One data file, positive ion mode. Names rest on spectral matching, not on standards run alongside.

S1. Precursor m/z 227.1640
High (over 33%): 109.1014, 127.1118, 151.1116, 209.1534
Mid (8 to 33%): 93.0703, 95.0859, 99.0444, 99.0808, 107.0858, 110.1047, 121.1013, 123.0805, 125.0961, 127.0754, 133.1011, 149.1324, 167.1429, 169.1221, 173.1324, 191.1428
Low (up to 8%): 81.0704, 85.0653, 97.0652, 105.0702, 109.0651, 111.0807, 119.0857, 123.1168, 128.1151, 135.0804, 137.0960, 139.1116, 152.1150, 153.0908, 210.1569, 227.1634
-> Composition C13H23O3+; not identified further. Observed at 152 s.

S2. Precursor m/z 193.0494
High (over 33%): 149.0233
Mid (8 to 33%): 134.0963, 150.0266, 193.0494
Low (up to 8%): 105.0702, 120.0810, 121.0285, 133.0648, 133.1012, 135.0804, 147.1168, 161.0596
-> Composition C10H9O4+; not identified further. Observed at 132 s.
Ranked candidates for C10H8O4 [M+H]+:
- 3,4-dihydro-2,5-benzodioxocine-1,6-dione, O=C1OCCOC(=O)c2ccccc21: 0.07
- 3,6-dioxabicyclo[6.2.2]dodeca-1(10),8,11-triene-2,7-dione, O=C1OCCOC(=O)c2ccc1cc2: 0.03
- something else: 0.90

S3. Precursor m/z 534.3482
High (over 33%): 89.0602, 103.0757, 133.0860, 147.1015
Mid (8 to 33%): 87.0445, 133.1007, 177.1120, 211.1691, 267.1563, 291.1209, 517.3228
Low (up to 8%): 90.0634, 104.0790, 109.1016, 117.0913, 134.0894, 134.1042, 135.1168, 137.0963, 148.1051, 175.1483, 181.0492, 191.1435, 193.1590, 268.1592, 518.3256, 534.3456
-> Fragment formulas: 517.3228 C23H49O12+, 177.1120 C8H17O4+, 147.1015 C7H15O3+, 133.0860 C6H13O3+, 103.0757 C5H11O2+, 89.0602 C4H9O2+. Ion C23H52NO12+, likely [M+NH4]+ of C23H48O12; structure open. Observed at 156 s.
Ranked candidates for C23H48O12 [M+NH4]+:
- COCCOCCOCCOCCOCCOCCOCCOCCOCCOCCOCCO: 0.47
- something else: 0.53

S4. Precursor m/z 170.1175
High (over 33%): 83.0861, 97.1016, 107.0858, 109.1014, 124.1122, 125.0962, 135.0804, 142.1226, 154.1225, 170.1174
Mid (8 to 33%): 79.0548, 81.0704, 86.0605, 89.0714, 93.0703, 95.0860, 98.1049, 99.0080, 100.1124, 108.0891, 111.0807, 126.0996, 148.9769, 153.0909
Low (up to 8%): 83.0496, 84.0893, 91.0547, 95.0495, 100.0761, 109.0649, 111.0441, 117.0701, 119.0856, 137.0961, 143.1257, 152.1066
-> Composition C9H16NO2+; not identified further. Observed at 132 s.
Ranked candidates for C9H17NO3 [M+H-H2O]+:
- 9-amino-9-oxononanoic acid, NC(=O)CCCCCCCC(=O)O: 0.10
- something else: 0.90

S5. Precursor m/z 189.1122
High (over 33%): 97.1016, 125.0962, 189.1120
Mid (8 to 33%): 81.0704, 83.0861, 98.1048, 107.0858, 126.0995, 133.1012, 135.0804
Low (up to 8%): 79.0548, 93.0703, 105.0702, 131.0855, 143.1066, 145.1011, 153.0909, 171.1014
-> [M+H]+, C9H16O4, O=C(O)CCCCCCCC(=O)O, Azelaic acid [level 2] In shorthand, FA 9:1;O2. Observed at 168 s.

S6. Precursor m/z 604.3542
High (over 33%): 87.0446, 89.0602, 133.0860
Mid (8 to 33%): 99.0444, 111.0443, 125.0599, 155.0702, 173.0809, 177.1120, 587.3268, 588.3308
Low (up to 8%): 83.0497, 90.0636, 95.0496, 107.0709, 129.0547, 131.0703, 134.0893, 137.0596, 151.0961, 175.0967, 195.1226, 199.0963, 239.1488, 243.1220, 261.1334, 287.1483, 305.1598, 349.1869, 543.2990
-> Assigned ions: 133.0860 C6H13O3+, 89.0602 C4H9O2+, 87.0446 C4H7O2+. Ion C26H54NO14+, likely [M+NH4]+ of C26H50O14; structure open. Observed at 145 s.

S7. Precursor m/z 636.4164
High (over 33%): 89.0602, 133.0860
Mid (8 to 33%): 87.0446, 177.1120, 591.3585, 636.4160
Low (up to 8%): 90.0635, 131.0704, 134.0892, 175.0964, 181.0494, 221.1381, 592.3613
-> Ion C28H62NO14+, likely [M+NH4]+ of C28H58O14; structure open. Observed at 151 s.
Ranked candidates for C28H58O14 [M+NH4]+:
- CCOCCOCCOCCOCCOCCOCCOCCOCCOCCOCCOCCOCCOCCO: 0.19
- OCCOCCOCCOCCOCCOCCOCCCCOCCOCCOCCOCCOCCOCCO (in silico): 0.13
- something else: 0.68

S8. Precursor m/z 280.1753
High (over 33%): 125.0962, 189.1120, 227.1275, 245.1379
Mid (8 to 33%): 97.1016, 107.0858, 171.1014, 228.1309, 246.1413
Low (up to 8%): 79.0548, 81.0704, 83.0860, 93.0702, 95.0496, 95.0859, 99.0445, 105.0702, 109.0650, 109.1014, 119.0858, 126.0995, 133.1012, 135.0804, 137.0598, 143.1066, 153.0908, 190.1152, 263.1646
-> Ion C12H26NO6+, likely [M+NH4]+ of C12H22O6; structure open. Observed at 160 s.

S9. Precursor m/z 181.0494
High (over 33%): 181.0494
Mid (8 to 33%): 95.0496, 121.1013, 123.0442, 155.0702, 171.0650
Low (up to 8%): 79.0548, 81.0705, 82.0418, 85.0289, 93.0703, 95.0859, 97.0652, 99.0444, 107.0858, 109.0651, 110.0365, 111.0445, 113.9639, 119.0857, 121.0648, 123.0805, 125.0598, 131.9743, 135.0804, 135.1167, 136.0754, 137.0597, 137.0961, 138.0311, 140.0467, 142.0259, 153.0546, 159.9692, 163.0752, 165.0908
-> Peaks explained: 125.0598 C7H9O2+, 123.0442 C7H7O2+, 95.0496 C6H7O+. Composition C9H9O4+; not identified further. Possibly formed in the source. Observed at 142 s.

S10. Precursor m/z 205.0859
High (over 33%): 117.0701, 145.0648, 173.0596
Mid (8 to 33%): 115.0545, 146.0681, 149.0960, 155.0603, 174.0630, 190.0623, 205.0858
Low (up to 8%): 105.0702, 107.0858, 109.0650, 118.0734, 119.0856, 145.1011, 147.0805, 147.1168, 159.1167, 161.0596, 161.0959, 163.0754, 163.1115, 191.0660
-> Composition C12H13O3+; not identified further. Observed at 162 s.

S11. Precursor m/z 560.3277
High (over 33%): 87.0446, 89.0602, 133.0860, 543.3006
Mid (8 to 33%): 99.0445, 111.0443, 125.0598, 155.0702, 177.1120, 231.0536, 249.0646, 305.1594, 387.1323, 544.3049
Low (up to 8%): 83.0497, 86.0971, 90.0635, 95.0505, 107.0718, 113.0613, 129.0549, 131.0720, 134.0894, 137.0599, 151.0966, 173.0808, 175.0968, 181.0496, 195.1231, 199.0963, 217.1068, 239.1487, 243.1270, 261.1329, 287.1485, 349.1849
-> Main product ions: 133.0860 C6H13O3+, 89.0602 C4H9O2+. Ion C24H50NO13+, likely [M+NH4]+ of C24H46O13; structure open. Observed at 139 s.

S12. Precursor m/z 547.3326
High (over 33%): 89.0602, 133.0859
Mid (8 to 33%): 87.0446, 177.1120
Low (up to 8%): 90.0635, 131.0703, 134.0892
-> Main product ions: 133.0859 C6H13O3+, 89.0602 C4H9O2+. Composition C24H51O13+; not identified further. Observed at 146 s.

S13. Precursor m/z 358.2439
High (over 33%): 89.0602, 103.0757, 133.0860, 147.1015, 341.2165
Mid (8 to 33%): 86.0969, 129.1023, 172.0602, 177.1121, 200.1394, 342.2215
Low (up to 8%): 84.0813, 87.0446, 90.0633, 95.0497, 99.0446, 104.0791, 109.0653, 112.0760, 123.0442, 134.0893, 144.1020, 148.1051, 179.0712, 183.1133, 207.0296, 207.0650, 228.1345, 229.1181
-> Main product ions: 341.2165 C15H33O8+, 133.0860 C6H13O3+, 103.0757 C5H11O2+, 89.0602 C4H9O2+. Composition C15H36NO8+; not identified further. Observed at 131 s.

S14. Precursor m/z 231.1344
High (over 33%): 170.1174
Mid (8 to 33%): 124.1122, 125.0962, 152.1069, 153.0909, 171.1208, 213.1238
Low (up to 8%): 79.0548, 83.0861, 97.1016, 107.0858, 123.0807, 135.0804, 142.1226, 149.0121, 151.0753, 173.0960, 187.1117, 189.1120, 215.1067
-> Ion C10H19N2O4+, likely [M+H]+ of C10H18N2O4; structure open. Class: Fatty Acyls. Observed at 160 s.
Ranked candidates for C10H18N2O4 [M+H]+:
- NC(=O)NC(=O)CCCCCCCC(=O)O (in silico): 0.22
- something else: 0.78

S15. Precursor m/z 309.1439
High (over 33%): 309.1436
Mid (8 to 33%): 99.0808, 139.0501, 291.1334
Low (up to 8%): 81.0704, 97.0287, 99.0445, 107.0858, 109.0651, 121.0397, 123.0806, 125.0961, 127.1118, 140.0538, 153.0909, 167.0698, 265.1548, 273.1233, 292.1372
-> Formula C15H20N2O5 ([M+H]+), rings plus double bonds: 7. No structure assigned. Observed at 160 s.

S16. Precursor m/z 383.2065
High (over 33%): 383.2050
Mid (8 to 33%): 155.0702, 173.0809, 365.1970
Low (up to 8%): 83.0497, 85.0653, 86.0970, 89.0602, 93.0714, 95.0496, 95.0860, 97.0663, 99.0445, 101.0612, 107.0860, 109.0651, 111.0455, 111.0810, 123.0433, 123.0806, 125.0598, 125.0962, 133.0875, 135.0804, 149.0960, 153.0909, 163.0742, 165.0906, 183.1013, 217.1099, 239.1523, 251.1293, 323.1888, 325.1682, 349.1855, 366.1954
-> Level 4: C20H30O7 | [M+H]+. Observed at 148 s.

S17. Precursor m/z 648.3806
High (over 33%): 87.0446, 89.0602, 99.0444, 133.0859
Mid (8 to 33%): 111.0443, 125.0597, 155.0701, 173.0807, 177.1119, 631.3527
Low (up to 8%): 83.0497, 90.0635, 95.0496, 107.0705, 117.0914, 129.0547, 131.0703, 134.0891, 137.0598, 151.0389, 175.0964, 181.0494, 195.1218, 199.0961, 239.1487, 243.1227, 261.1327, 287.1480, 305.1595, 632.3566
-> Ion C28H58NO15+, likely [M+NH4]+ of C28H54O15; structure open. Observed at 149 s.
Ranked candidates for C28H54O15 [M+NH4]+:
- OCCOCCOCCOCCOCCOCCOC1COC2C(OCCOCCOCCOCCOCCO)COC12 (in silico): 0.14
- something else: 0.86

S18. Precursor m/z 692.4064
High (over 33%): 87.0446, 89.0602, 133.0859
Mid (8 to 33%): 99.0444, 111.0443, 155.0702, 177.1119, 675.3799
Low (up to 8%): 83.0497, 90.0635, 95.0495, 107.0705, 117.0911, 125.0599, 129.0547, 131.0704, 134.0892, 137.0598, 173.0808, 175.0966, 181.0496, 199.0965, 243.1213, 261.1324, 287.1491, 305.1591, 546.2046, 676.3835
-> Ion C30H62NO16+, likely [M+NH4]+ of C30H58O16; structure open. Observed at 153 s.

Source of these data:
Sample origin: Homo sapiens
Instrument: Q Exactive
Preparation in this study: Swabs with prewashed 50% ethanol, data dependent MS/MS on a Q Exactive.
Extract: 50% ethanol swab
Material: skin or object surface swab
Title: MS Group 4 Person 4.1 through 4.4
